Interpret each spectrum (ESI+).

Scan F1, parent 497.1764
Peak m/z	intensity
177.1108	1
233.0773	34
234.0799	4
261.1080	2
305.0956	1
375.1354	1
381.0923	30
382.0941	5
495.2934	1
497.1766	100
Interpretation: C25H30NaO9+; most likely C25H30O9 as [M+Na]+. No structure assigned. Class: Benzene and substituted derivatives. Estimated probability 0.91. It comes off at 5.7 min.
Annotated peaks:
- 233.0773 C11H14NaO4+
- 261.1080 C13H18NaO4+
- 381.0923 C19H18NaO7+ (C6H12O2 lost)
- 497.1766 C25H30NaO9+ (precursor)

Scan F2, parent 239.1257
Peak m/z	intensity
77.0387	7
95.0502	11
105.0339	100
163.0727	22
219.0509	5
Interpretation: C13H19O4+; most likely C13H18O4 as [M+H]+. No structure assigned. Class: Benzene and substituted derivatives. Estimated probability 0.99. It comes off at 5.6 min.
Candidates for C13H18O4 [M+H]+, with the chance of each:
- 1-(2-hydroxypropoxy)propan-2-yl benzoate, CC(O)COCC(C)OC(=O)c1ccccc1 (12%)
- 3-(3-hydroxypropoxy)propyl benzoate, O=C(OCCCOCCCO)c1ccccc1 (9%)
- 2-(2-hydroxypropoxy)propyl benzoate, CC(O)COC(C)COC(=O)c1ccccc1 (8%)
- 1-(1-hydroxypropan-2-yloxy)propan-2-yl benzoate, CC(CO)OCC(C)OC(=O)c1ccccc1 (5%)
- 2-(1-hydroxypropan-2-yloxy)propyl benzoate, CC(CO)OC(C)COC(=O)c1ccccc1 (4%)
- none of these (62%)
Annotated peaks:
- 77.0387 C6H5+ (C7H14O4 lost)
- 105.0339 C7H5O+ (C6H14O3 lost)

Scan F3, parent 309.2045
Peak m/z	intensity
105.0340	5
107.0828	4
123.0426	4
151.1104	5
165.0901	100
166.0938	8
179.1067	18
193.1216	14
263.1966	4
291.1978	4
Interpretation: C18H29O4+; most likely C18H28O4 as [M+H]+. No structure assigned. Estimated probability 0.96. It comes off at 6.5 min.
Annotated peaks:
- 105.0340 C7H5O+
- 123.0426 C7H7O2+ (C11H22O2 lost)
- 151.1104 C10H15O+ (C8H14O3 lost)
- 165.0901 C10H13O2+ (C8H16O2 lost)
- 179.1067 C11H15O2+ (C7H14O2 lost)
- 193.1216 C12H17O2+ (C6H12O2 lost)

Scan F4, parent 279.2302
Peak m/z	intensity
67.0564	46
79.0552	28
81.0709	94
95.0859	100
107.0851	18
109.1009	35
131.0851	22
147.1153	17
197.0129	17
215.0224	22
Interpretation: Composition C18H31O2+; not identified further. Class: Fatty Acyls. Estimated probability 1.00. It comes off at 6.6 min.
Annotated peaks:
- 95.0859 C7H11+ (C11H20O2 lost)
- 107.0851 C8H11+ (C10H20O2 lost)
- 109.1009 C8H13+ (C10H18O2 lost)
- 131.0851 C10H11+ (C8H20O2 lost)
- 147.1153 C11H15+ (C7H16O2 lost)

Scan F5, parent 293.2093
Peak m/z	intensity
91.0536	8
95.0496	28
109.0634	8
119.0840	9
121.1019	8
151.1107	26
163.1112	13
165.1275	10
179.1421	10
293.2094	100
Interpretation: Composition C18H29O3+; not identified further. Estimated probability 0.99. It comes off at 6.3 min.
Annotated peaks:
- 91.0536 C7H7+
- 95.0496 C6H7O+ (C12H22O2 lost)
- 109.0634 C7H9O+ (C11H20O2 lost)
- 119.0840 C9H11+ (C9H18O3 lost)
- 151.1107 C10H15O+ (C8H14O2 lost)
- 163.1112 C11H15O+ (C7H14O2 lost)
- 165.1275 C11H17O+ (C7H12O2 lost)
- 179.1421 C12H19O+ (C6H10O2 lost)
- 293.2094 C18H29O3+ (precursor)

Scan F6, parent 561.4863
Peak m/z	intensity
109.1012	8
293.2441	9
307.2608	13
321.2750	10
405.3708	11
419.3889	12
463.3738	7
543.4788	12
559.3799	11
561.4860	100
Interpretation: Composition C36H65O4+; not identified further. Class: Fatty Acyls. Estimated probability 1.00. It comes off at 6.8 min.
Annotated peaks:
- 109.1012 C8H13+
- 307.2608 C20H35O2+
- 405.3708 C27H49O2+ (C9H16O2 lost)
- 419.3889 C28H51O2+ (C8H14O2 lost)
- 463.3738 C29H51O4+ (C7H14 lost)
- 543.4788 C36H63O3+ (H2O lost)
- 561.4860 C36H65O4+ (precursor)

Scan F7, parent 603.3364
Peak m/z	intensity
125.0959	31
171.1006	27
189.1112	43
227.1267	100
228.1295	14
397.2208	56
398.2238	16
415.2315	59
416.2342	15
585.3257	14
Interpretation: Ion formula probably C30H51O12+. It comes off at 5.8 min.
Annotated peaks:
- 125.0959 C8H13O+
- 171.1006 C9H15O3+
- 189.1112 C9H17O4+
- 227.1267 C12H19O4+
- 397.2208 C21H33O7+
- 415.2315 C21H35O8+ (C9H16O4 lost)
- 585.3257 C30H49O11+ (H2O lost)

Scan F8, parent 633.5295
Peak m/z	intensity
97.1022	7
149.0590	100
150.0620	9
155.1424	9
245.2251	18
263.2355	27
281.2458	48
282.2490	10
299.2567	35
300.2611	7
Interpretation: Composition C36H73O8+; not identified further. Class: Fatty Acyls. Estimated probability 0.99. It comes off at 6.1 min.
Annotated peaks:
- 149.0590 C9H9O2+
- 155.1424 C10H19O+
- 245.2251 C18H29+
- 263.2355 C18H31O+
- 281.2458 C18H33O2+
- 299.2567 C18H35O3+

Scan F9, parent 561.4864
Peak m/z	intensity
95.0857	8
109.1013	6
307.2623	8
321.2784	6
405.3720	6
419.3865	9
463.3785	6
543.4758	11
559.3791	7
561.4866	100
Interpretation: Composition C36H65O4+; not identified further. Class: Fatty Acyls. Estimated probability 1.00. It comes off at 6.9 min.
Annotated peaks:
- 95.0857 C7H11+
- 109.1013 C8H13+
- 307.2623 C20H35O2+
- 321.2784 C21H37O2+
- 405.3720 C27H49O2+ (C9H16O2 lost)
- 419.3865 C28H51O2+ (C8H14O2 lost)
- 463.3785 C29H51O4+ (C7H14 lost)
- 543.4758 C36H63O3+ (H2O lost)
- 561.4866 C36H65O4+ (precursor)

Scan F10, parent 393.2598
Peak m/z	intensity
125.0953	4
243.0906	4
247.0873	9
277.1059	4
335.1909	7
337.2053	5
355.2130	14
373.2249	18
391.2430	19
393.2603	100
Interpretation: Unassigned. It comes off at 6.2 min.

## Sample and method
Organism: Homo sapiens
Acquired on: maXis
Preparation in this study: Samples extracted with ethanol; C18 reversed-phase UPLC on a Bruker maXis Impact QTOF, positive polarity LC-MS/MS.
Material: oral cavity swab
Method: C18 RP-UPLC maXis Impact positive mode
Clinical group: healthy late preterm infant
Repository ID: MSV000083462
